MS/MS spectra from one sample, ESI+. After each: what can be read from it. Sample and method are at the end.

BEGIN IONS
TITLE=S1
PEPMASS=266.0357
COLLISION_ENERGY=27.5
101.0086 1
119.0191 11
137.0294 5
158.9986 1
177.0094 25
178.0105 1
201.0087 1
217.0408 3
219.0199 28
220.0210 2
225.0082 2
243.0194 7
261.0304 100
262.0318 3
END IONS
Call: Unknown.

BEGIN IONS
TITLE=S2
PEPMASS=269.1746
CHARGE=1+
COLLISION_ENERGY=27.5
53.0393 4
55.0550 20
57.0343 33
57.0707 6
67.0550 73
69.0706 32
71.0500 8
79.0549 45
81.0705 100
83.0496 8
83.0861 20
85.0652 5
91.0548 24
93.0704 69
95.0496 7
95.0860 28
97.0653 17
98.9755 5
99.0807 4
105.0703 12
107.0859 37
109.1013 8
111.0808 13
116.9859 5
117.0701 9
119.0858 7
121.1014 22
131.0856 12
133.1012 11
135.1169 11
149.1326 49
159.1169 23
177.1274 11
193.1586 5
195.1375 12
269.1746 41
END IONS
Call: Composition C15H25O4+; not identified further.
Peak formulas, by exact mass: 269.1746: precursor; 195.1375: C12H19O2+; 193.1586: C13H21O+; 177.1274: C12H17O+; 159.1169: C12H15+; 149.1326: C11H17+; 135.1169: C10H15+; 133.1012: C10H13+; 131.0856: C10H11+; 121.1014: C9H13+; 119.0858: C9H11+; 117.0701: C9H9+; 111.0808: C7H11O+; 109.1013: C8H13+; 107.0859: C8H11+; 105.0703: C8H9+; 99.0807: C6H11O+; 97.0653: C6H9O+; 95.0860: C7H11+; 95.0496: C6H7O+; 93.0704: C7H9+; 91.0548: C7H7+; 85.0652: C5H9O+; 83.0861: C6H11+; 83.0496: C5H7O+; 81.0705: C6H9+; 79.0549: C6H7+; 71.0500: C4H7O+; 69.0706: C5H9+; 67.0550: C5H7+; 57.0707: C4H9+; 57.0343: C3H5O+; 55.0550: C4H7+

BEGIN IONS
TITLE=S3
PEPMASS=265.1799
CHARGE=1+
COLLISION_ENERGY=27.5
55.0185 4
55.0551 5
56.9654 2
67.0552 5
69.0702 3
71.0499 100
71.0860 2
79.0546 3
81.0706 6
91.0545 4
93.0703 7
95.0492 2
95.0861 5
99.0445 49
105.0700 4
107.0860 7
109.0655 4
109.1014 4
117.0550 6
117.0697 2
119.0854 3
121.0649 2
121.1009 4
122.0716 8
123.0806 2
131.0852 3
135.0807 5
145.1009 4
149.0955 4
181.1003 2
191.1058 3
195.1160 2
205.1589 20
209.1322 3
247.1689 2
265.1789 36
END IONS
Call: Composition C16H25O3+; not identified further.
Peak formulas, by exact mass: 265.1789: precursor; 205.1589: C14H21O+; 145.1009: C11H13+; 135.0807: C9H11O+; 117.0550: C5H9O3+; 109.1014: C8H13+; 109.0655: C7H9O+; 107.0860: C8H11+; 99.0445: C5H7O2+; 95.0861: C7H11+; 93.0703: C7H9+; 81.0706: C6H9+; 71.0499: C4H7O+; 67.0552: C5H7+; 55.0551: C4H7+

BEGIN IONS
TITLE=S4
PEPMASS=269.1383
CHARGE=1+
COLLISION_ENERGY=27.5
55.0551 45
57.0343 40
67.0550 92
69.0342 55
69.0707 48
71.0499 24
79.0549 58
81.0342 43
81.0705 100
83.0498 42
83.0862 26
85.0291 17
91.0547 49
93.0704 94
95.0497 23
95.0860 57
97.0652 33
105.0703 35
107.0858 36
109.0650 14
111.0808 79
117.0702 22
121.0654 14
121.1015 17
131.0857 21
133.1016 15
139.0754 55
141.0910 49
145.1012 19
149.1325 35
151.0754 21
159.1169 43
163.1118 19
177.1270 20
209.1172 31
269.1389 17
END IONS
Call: Composition C14H21O5+; not identified further.
Peak formulas, by exact mass: 269.1389: precursor; 209.1172: C12H17O3+; 177.1270: C12H17O+; 163.1118: C11H15O+; 159.1169: C12H15+; 151.0754: C9H11O2+; 149.1325: C11H17+; 145.1012: C11H13+; 141.0910: C8H13O2+; 139.0754: C8H11O2+; 133.1016: C10H13+; 131.0857: C10H11+; 121.1015: C9H13+; 121.0654: C8H9O+; 117.0702: C9H9+; 111.0808: C7H11O+; 109.0650: C7H9O+; 107.0858: C8H11+; 105.0703: C8H9+; 97.0652: C6H9O+; 95.0860: C7H11+; 95.0497: C6H7O+; 93.0704: C7H9+; 91.0547: C7H7+; 85.0291: C4H5O2+; 83.0862: C6H11+; 83.0498: C5H7O+; 81.0705: C6H9+; 81.0342: C5H5O+; 79.0549: C6H7+; 71.0499: C4H7O+; 69.0707: C5H9+; 69.0342: C4H5O+; 67.0550: C5H7+; 57.0343: C3H5O+; 55.0551: C4H7+

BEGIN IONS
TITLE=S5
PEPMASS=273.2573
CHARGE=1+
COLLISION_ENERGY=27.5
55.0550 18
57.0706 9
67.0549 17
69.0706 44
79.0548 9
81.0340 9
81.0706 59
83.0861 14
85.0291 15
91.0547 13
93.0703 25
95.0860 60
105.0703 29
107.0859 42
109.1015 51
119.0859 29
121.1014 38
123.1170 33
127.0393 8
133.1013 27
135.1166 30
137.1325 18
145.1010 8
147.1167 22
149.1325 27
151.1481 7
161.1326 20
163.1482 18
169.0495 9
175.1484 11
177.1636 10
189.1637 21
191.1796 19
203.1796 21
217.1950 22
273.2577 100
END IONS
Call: Composition C20H33+; not identified further.
Peak formulas, by exact mass: 273.2577: precursor; 217.1950: C16H25+; 203.1796: C15H23+; 191.1796: C14H23+; 189.1637: C14H21+; 177.1636: C13H21+; 175.1484: C13H19+; 163.1482: C12H19+; 161.1326: C12H17+; 151.1481: C11H19+; 149.1325: C11H17+; 147.1167: C11H15+; 145.1010: C11H13+; 137.1325: C10H17+; 135.1166: C10H15+; 133.1013: C10H13+; 123.1170: C9H15+; 121.1014: C9H13+; 119.0859: C9H11+; 109.1015: C8H13+; 107.0859: C8H11+; 105.0703: C8H9+; 95.0860: C7H11+; 93.0703: C7H9+; 91.0547: C7H7+; 83.0861: C6H11+; 81.0706: C6H9+; 79.0548: C6H7+; 69.0706: C5H9+; 67.0549: C5H7+; 57.0706: C4H9+; 55.0550: C4H7+

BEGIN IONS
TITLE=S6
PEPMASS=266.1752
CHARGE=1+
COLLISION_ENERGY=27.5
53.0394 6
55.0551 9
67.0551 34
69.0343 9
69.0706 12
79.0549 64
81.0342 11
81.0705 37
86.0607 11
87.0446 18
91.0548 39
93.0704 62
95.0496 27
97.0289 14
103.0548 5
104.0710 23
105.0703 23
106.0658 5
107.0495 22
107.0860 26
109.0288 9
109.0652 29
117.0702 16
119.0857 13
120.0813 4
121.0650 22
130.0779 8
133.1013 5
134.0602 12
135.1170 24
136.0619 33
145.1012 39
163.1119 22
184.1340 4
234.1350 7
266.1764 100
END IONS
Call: Composition C15H24NO3+; not identified further.
Peak formulas, by exact mass: 266.1764: precursor; 184.1340: C10H18NO2+; 163.1119: C11H15O+; 145.1012: C11H13+; 135.1170: C10H15+; 134.0602: C8H8NO+; 133.1013: C10H13+; 130.0779: C10H10+•; 121.0650: C8H9O+; 120.0813: C8H10N+; 119.0857: C9H11+; 117.0702: C9H9+; 109.0652: C7H9O+; 109.0288: C6H5O2+; 107.0860: C8H11+; 107.0495: C7H7O+; 106.0658: C7H8N+; 105.0703: C8H9+; 104.0710: C4H10NO2+; 103.0548: C8H7+; 97.0289: C5H5O2+; 95.0496: C6H7O+; 93.0704: C7H9+; 91.0548: C7H7+; 87.0446: C4H7O2+; 86.0607: C4H8NO+; 81.0705: C6H9+; 81.0342: C5H5O+; 79.0549: C6H7+; 69.0706: C5H9+; 69.0343: C4H5O+; 67.0551: C5H7+; 55.0551: C4H7+; 53.0394: C4H5+

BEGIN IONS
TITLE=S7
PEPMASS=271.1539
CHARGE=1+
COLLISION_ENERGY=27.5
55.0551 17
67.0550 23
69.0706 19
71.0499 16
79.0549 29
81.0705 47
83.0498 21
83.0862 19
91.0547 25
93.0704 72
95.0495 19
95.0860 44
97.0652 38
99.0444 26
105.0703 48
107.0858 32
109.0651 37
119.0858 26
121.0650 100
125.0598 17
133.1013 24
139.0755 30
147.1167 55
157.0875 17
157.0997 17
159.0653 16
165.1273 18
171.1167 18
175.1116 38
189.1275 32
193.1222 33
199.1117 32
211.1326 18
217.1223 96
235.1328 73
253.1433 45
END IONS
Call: Composition C14H23O5+; not identified further.
Peak formulas, by exact mass: 253.1433: C14H21O4+; 235.1328: C14H19O3+; 217.1223: C14H17O2+; 211.1326: C12H19O3+; 199.1117: C14H15O+; 193.1222: C12H17O2+; 189.1275: C13H17O+; 175.1116: C12H15O+; 171.1167: C13H15+; 165.1273: C11H17O+; 159.0653: C7H11O4+; 147.1167: C11H15+; 139.0755: C8H11O2+; 133.1013: C10H13+; 125.0598: C7H9O2+; 121.0650: C8H9O+; 119.0858: C9H11+; 109.0651: C7H9O+; 107.0858: C8H11+; 105.0703: C8H9+; 99.0444: C5H7O2+; 97.0652: C6H9O+; 95.0860: C7H11+; 95.0495: C6H7O+; 93.0704: C7H9+; 91.0547: C7H7+; 83.0862: C6H11+; 83.0498: C5H7O+; 81.0705: C6H9+; 79.0549: C6H7+; 71.0499: C4H7O+; 69.0706: C5H9+; 67.0550: C5H7+; 55.0551: C4H7+

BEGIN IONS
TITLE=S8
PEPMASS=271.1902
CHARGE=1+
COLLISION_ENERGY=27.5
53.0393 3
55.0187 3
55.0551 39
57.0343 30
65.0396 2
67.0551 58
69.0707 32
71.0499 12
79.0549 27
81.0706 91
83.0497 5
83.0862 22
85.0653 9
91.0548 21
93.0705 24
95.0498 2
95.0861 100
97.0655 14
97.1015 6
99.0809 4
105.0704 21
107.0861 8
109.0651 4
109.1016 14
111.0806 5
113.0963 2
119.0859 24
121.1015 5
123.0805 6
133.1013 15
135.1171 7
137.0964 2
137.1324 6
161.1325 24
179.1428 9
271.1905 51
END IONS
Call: Composition C15H27O4+; not identified further.
Peak formulas, by exact mass: 271.1905: precursor; 179.1428: C12H19O+; 161.1325: C12H17+; 137.1324: C10H17+; 135.1171: C10H15+; 133.1013: C10H13+; 123.0805: C8H11O+; 121.1015: C9H13+; 119.0859: C9H11+; 111.0806: C7H11O+; 109.1016: C8H13+; 107.0861: C8H11+; 105.0704: C8H9+; 99.0809: C6H11O+; 97.1015: C7H13+; 97.0655: C6H9O+; 95.0861: C7H11+; 93.0705: C7H9+; 91.0548: C7H7+; 85.0653: C5H9O+; 83.0862: C6H11+; 83.0497: C5H7O+; 81.0706: C6H9+; 79.0549: C6H7+; 71.0499: C4H7O+; 69.0707: C5H9+; 67.0551: C5H7+; 57.0343: C3H5O+; 55.0551: C4H7+

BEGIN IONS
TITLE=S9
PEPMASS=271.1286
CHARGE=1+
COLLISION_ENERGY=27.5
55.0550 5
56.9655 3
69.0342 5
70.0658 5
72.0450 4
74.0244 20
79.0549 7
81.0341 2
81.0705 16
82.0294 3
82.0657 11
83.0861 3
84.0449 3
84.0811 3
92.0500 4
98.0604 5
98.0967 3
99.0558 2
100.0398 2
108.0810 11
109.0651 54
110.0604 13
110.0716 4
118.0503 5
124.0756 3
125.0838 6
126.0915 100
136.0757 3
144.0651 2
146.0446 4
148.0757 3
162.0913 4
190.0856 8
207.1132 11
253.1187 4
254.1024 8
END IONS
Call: C12H19N2O5+; most likely C12H18N2O5 as [M+H]+. No structure assigned.
Candidates for C12H18N2O5 [M+H]+, with the chance of each: Bacilysin, CC(N)C(=O)NC(CC1CCC(=O)C2OC12)C(=O)O: 26%; ethyl 2-(5-ethyl-2,4,6-trioxo-1,3-diazinan-5-yl)butanoate, CCOC(=O)C(CC)C1(CC)C(=O)NC(=O)NC1=O: 17%; none of these: 57%
Peak formulas, by exact mass: 254.1024: C12H16NO5+; 253.1187: C12H17N2O4+; 207.1132: C11H15N2O2+; 190.0856: C11H12NO2+; 162.0913: C10H12NO+; 126.0915: C7H12NO+; 118.0503: C4H8NO3+; 110.0604: C6H8NO+; 109.0651: C7H9O+; 108.0810: C7H10N+; 98.0604: C5H8NO+; 82.0657: C5H8N+; 81.0705: C6H9+; 79.0549: C6H7+; 74.0244: C2H4NO2+; 70.0658: C4H8N+; 69.0342: C4H5O+; 55.0550: C4H7+

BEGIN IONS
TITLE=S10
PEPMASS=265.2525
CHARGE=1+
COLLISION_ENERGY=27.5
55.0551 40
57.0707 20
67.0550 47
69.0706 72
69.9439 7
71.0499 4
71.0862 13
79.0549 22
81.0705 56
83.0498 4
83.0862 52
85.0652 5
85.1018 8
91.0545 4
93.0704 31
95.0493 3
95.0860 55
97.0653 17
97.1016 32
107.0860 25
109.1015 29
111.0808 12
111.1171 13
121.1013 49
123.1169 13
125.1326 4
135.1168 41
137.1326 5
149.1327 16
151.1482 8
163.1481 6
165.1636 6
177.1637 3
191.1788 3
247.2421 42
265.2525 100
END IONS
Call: C18H33O+; most likely C18H34O2 as [M+H-H2O]+. No structure assigned. Class: Fatty Acyls.
Peak formulas, by exact mass: 265.2525: precursor; 247.2421: C18H31+; 191.1788: C14H23+; 177.1637: C13H21+; 165.1636: C12H21+; 163.1481: C12H19+; 151.1482: C11H19+; 149.1327: C11H17+; 137.1326: C10H17+; 135.1168: C10H15+; 125.1326: C9H17+; 123.1169: C9H15+; 121.1013: C9H13+; 111.1171: C8H15+; 111.0808: C7H11O+; 109.1015: C8H13+; 107.0860: C8H11+; 97.1016: C7H13+; 97.0653: C6H9O+; 95.0860: C7H11+; 95.0493: C6H7O+; 93.0704: C7H9+; 91.0545: C7H7+; 85.1018: C6H13+; 85.0652: C5H9O+; 83.0862: C6H11+; 83.0498: C5H7O+; 81.0705: C6H9+; 79.0549: C6H7+; 71.0862: C5H11+; 71.0499: C4H7O+; 69.0706: C5H9+; 67.0550: C5H7+; 57.0707: C4H9+; 55.0551: C4H7+

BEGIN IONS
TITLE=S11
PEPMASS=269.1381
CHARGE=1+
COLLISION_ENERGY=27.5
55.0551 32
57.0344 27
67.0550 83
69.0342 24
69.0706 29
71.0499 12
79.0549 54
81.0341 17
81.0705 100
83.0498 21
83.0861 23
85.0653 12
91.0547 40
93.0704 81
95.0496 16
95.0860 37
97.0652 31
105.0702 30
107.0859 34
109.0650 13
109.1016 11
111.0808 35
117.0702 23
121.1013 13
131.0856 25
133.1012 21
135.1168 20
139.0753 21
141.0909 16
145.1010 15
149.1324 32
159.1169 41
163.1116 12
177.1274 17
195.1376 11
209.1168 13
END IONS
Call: Composition C14H21O5+; not identified further.
Peak formulas, by exact mass: 209.1168: C12H17O3+; 195.1376: C12H19O2+; 177.1274: C12H17O+; 163.1116: C11H15O+; 159.1169: C12H15+; 149.1324: C11H17+; 145.1010: C11H13+; 141.0909: C8H13O2+; 139.0753: C8H11O2+; 135.1168: C10H15+; 133.1012: C10H13+; 131.0856: C10H11+; 121.1013: C9H13+; 117.0702: C9H9+; 111.0808: C7H11O+; 109.1016: C8H13+; 109.0650: C7H9O+; 107.0859: C8H11+; 105.0702: C8H9+; 97.0652: C6H9O+; 95.0860: C7H11+; 95.0496: C6H7O+; 93.0704: C7H9+; 91.0547: C7H7+; 85.0653: C5H9O+; 83.0861: C6H11+; 83.0498: C5H7O+; 81.0705: C6H9+; 81.0341: C5H5O+; 79.0549: C6H7+; 71.0499: C4H7O+; 69.0706: C5H9+; 69.0342: C4H5O+; 67.0550: C5H7+; 57.0344: C3H5O+; 55.0551: C4H7+

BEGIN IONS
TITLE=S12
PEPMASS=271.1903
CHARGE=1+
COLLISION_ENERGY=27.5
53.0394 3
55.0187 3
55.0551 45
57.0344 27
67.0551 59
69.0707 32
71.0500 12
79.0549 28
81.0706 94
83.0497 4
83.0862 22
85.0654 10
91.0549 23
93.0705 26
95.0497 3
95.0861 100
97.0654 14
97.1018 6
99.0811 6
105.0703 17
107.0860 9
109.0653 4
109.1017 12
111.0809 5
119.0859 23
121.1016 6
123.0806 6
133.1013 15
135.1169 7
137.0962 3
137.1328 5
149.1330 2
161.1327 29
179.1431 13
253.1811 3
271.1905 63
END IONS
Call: Composition C15H27O4+; not identified further.
Peak formulas, by exact mass: 271.1905: precursor; 179.1431: C12H19O+; 161.1327: C12H17+; 137.1328: C10H17+; 135.1169: C10H15+; 133.1013: C10H13+; 123.0806: C8H11O+; 121.1016: C9H13+; 119.0859: C9H11+; 111.0809: C7H11O+; 109.1017: C8H13+; 107.0860: C8H11+; 105.0703: C8H9+; 99.0811: C6H11O+; 97.1018: C7H13+; 97.0654: C6H9O+; 95.0861: C7H11+; 93.0705: C7H9+; 91.0549: C7H7+; 85.0654: C5H9O+; 83.0862: C6H11+; 83.0497: C5H7O+; 81.0706: C6H9+; 79.0549: C6H7+; 71.0500: C4H7O+; 69.0707: C5H9+; 67.0551: C5H7+; 57.0344: C3H5O+; 55.0551: C4H7+

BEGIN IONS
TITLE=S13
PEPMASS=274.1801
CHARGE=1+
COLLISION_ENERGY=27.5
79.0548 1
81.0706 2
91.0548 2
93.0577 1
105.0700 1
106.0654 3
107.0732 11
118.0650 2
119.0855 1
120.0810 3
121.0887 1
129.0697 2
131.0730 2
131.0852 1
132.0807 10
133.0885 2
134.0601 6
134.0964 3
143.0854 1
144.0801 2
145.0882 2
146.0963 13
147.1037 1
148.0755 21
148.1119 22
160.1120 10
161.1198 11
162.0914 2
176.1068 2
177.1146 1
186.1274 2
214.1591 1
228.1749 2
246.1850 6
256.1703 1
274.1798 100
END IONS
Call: Composition C17H24NO2+; not identified further.
Peak formulas, by exact mass: 274.1798: precursor; 256.1703: C17H22NO+; 246.1850: C16H24NO+; 228.1749: C16H22N+; 214.1591: C15H20N+; 186.1274: C13H16N+; 176.1068: C11H14NO+; 162.0914: C10H12NO+; 161.1198: C11H15N+•; 160.1120: C11H14N+; 148.1119: C10H14N+; 148.0755: C9H10NO+; 146.0963: C10H12N+; 144.0801: C10H10N+; 143.0854: C11H11+; 134.0964: C9H12N+; 134.0601: C8H8NO+; 132.0807: C9H10N+; 131.0852: C10H11+; 131.0730: C9H9N+•; 129.0697: C10H9+; 120.0810: C8H10N+; 119.0855: C9H11+; 118.0650: C8H8N+; 107.0732: C7H9N+•; 106.0654: C7H8N+; 105.0700: C8H9+; 91.0548: C7H7+; 81.0706: C6H9+; 79.0548: C6H7+

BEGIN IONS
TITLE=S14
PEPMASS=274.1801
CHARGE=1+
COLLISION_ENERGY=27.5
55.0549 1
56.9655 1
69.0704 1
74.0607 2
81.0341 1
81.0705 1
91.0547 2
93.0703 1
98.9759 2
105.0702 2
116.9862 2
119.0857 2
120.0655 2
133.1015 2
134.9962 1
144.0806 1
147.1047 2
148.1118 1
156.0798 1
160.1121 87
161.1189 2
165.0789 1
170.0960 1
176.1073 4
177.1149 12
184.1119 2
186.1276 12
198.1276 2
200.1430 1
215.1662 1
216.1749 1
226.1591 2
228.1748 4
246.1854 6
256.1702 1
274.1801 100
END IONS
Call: C17H24NO2+; most likely C17H23NO2 as [M+H]+. No structure assigned.
Peak formulas, by exact mass: 274.1801: precursor; 246.1854: C16H24NO+; 228.1748: C16H22N+; 186.1276: C13H16N+; 176.1073: C11H14NO+; 160.1121: C11H14N+

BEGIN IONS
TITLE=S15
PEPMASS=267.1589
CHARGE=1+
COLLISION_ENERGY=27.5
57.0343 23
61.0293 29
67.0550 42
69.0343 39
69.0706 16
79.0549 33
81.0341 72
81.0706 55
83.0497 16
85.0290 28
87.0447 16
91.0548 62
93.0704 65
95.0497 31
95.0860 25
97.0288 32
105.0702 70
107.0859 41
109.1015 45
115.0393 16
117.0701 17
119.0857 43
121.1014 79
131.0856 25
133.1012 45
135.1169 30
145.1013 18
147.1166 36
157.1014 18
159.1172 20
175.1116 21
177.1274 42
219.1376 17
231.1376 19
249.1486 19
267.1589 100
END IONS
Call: Composition C15H23O4+; not identified further.
Peak formulas, by exact mass: 267.1589: precursor; 249.1486: C15H21O3+; 231.1376: C15H19O2+; 219.1376: C14H19O2+; 177.1274: C12H17O+; 175.1116: C12H15O+; 159.1172: C12H15+; 157.1014: C12H13+; 147.1166: C11H15+; 145.1013: C11H13+; 135.1169: C10H15+; 133.1012: C10H13+; 131.0856: C10H11+; 121.1014: C9H13+; 119.0857: C9H11+; 117.0701: C9H9+; 115.0393: C5H7O3+; 109.1015: C8H13+; 107.0859: C8H11+; 105.0702: C8H9+; 97.0288: C5H5O2+; 95.0860: C7H11+; 95.0497: C6H7O+; 93.0704: C7H9+; 91.0548: C7H7+; 87.0447: C4H7O2+; 85.0290: C4H5O2+; 83.0497: C5H7O+; 81.0706: C6H9+; 81.0341: C5H5O+; 79.0549: C6H7+; 69.0706: C5H9+; 69.0343: C4H5O+; 67.0550: C5H7+; 61.0293: C2H5O2+; 57.0343: C3H5O+

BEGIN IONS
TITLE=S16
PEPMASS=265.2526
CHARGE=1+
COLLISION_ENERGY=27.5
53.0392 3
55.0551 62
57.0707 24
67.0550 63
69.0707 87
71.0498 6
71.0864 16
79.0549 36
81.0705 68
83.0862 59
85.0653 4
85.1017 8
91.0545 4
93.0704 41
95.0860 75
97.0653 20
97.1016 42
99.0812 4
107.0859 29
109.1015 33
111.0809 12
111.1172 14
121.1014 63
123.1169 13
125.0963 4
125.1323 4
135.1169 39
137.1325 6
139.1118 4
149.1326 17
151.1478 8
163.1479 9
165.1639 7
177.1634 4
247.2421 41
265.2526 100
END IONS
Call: C18H33O+; most likely C18H34O2 as [M+H-H2O]+. No structure assigned. Class: Fatty Acyls.
Peak formulas, by exact mass: 265.2526: precursor; 247.2421: C18H31+; 177.1634: C13H21+; 165.1639: C12H21+; 163.1479: C12H19+; 151.1478: C11H19+; 149.1326: C11H17+; 139.1118: C9H15O+; 137.1325: C10H17+; 135.1169: C10H15+; 125.1323: C9H17+; 125.0963: C8H13O+; 123.1169: C9H15+; 121.1014: C9H13+; 111.1172: C8H15+; 111.0809: C7H11O+; 109.1015: C8H13+; 107.0859: C8H11+; 99.0812: C6H11O+; 97.1016: C7H13+; 97.0653: C6H9O+; 95.0860: C7H11+; 93.0704: C7H9+; 91.0545: C7H7+; 85.1017: C6H13+; 85.0653: C5H9O+; 83.0862: C6H11+; 81.0705: C6H9+; 79.0549: C6H7+; 71.0864: C5H11+; 71.0498: C4H7O+; 69.0707: C5H9+; 67.0550: C5H7+; 57.0707: C4H9+; 55.0551: C4H7+

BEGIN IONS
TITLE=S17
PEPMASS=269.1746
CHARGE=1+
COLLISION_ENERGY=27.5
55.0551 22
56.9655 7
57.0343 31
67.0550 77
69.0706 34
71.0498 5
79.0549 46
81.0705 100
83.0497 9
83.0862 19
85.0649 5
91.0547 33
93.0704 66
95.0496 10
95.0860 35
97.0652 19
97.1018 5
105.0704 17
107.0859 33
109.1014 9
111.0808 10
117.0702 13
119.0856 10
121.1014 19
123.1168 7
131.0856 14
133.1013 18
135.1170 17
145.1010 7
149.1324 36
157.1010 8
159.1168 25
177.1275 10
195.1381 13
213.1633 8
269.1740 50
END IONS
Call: Composition C15H25O4+; not identified further.
Peak formulas, by exact mass: 269.1740: precursor; 195.1381: C12H19O2+; 177.1275: C12H17O+; 159.1168: C12H15+; 157.1010: C12H13+; 149.1324: C11H17+; 145.1010: C11H13+; 135.1170: C10H15+; 133.1013: C10H13+; 131.0856: C10H11+; 123.1168: C9H15+; 121.1014: C9H13+; 119.0856: C9H11+; 117.0702: C9H9+; 111.0808: C7H11O+; 109.1014: C8H13+; 107.0859: C8H11+; 105.0704: C8H9+; 97.1018: C7H13+; 97.0652: C6H9O+; 95.0860: C7H11+; 95.0496: C6H7O+; 93.0704: C7H9+; 91.0547: C7H7+; 85.0649: C5H9O+; 83.0862: C6H11+; 83.0497: C5H7O+; 81.0705: C6H9+; 79.0549: C6H7+; 71.0498: C4H7O+; 69.0706: C5H9+; 67.0550: C5H7+; 57.0343: C3H5O+; 55.0551: C4H7+

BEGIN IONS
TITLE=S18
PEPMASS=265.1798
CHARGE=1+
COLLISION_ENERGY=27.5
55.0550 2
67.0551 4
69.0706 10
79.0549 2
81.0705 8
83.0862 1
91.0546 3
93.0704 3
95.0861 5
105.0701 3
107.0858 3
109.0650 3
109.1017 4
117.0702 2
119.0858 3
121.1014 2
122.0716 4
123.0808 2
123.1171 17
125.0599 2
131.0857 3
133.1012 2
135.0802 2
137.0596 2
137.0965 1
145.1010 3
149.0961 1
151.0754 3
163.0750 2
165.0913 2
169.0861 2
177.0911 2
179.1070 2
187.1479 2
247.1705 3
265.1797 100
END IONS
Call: C16H25O3+; most likely C16H24O3 as [M+H]+. No structure assigned.
Candidates for C16H24O3 [M+H]+, with the chance of each: COC1OC(=O)C2=CCC3C(C)(C)CCCC3(C)C21: 7%; COC(=O)C1=C(C)C(=O)CC2C(C)(C)CCCC12C: 3%; none of these: 90%
Peak formulas, by exact mass: 265.1797: precursor; 247.1705: C16H23O2+; 187.1479: C14H19+; 179.1070: C11H15O2+; 177.0911: C11H13O2+; 169.0861: C9H13O3+; 165.0913: C10H13O2+; 163.0750: C10H11O2+; 151.0754: C9H11O2+; 149.0961: C10H13O+; 145.1010: C11H13+; 137.0965: C9H13O+; 137.0596: C8H9O2+; 135.0802: C9H11O+; 133.1012: C10H13+; 131.0857: C10H11+; 125.0599: C7H9O2+; 123.1171: C9H15+; 123.0808: C8H11O+; 121.1014: C9H13+; 119.0858: C9H11+; 117.0702: C9H9+; 109.1017: C8H13+; 109.0650: C7H9O+; 107.0858: C8H11+; 105.0701: C8H9+; 95.0861: C7H11+; 93.0704: C7H9+; 91.0546: C7H7+; 83.0862: C6H11+; 81.0705: C6H9+; 79.0549: C6H7+; 69.0706: C5H9+; 67.0551: C5H7+; 55.0550: C4H7+

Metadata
Source given for the study: Hemerocallis fulva
Acquired on: Q Exactive
Title: Reference metabolome of Hemerocallis fulva, several tissues, redundant spectra removed
